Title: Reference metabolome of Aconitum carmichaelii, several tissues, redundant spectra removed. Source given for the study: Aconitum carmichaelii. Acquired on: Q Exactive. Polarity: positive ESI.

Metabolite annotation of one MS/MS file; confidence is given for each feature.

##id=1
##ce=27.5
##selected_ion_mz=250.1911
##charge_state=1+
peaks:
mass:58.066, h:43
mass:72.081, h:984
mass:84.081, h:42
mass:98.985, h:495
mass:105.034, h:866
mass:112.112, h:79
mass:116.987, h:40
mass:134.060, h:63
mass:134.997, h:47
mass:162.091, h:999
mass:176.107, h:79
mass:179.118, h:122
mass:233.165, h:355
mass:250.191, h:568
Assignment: Fragments: 233.165 C14H21N2O+, 162.091 C10H12NO+, 105.034 C7H5O+, 72.081 C4H10N+. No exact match. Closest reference: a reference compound, NCCCCNCCCNC(=O)C=Cc1ccccc1 ([M+H]+ 276.2070), shifted by -26.0157 (-C2H2). That gives C14H23N3O ([M+H]+). Probably C2H2 fewer; the site is not known. The scaffold is a hypothesis.

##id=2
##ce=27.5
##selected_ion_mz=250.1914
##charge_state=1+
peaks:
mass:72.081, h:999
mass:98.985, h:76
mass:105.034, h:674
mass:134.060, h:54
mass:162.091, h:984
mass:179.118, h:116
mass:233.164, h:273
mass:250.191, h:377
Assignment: Assigned ions: 233.164 C14H21N2O+, 162.091 C10H12NO+, 105.034 C7H5O+, 72.081 C4H10N+. Level 3: related to the [M+H]+ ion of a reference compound, NCCCCNCCCNC(=O)C=Cc1ccccc1, with -C2H2 (-26.0157 Da). Ion C14H24N3O+, neutral C14H23N3O. Most simply C2H2 fewer, position undetermined.

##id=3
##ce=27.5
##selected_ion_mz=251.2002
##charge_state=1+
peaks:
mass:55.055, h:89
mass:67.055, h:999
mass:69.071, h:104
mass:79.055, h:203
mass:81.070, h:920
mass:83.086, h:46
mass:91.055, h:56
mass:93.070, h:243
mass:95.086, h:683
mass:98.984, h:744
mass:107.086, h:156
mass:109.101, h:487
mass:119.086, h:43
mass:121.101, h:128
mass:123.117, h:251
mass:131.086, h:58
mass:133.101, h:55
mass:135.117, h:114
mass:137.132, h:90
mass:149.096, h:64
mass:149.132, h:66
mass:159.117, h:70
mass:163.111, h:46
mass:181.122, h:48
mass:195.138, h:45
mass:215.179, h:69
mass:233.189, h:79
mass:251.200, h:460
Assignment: Main product ions: 95.086 C7H11+, 81.070 C6H9+, 67.055 C5H7+. Ion formula C16H27O2+; adduct and structure open. Likely class: Fatty Acyls. (p = 1.00)

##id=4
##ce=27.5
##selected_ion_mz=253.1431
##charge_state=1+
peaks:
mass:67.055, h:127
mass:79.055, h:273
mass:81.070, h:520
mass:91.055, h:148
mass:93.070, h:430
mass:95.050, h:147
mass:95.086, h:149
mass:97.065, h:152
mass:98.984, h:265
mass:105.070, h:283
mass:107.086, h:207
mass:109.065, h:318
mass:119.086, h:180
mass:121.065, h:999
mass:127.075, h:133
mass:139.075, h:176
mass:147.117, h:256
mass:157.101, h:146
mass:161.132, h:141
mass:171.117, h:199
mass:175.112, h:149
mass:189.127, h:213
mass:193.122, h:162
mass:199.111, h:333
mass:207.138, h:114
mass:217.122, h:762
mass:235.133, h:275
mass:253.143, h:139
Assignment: Main product ions: 217.122 C14H17O2+, 121.065 C8H9O+, 81.070 C6H9+. Ion formula C14H21O4+; adduct and structure open. (p = 1.00)

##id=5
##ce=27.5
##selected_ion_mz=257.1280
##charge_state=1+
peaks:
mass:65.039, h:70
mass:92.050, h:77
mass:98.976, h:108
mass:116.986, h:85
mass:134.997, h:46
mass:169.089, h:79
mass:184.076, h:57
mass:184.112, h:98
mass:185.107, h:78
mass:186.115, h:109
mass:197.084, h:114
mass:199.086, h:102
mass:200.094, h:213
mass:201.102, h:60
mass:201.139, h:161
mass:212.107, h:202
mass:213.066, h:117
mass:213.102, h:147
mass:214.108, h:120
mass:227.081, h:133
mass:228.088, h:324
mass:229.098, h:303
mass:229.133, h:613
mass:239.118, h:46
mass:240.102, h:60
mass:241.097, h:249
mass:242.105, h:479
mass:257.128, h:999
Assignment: Peaks explained: 229.133 C14H17N2O+, 229.098 C13H13N2O2+. Ion formula C15H17N2O2+; adduct and structure open. (p = 1.00)
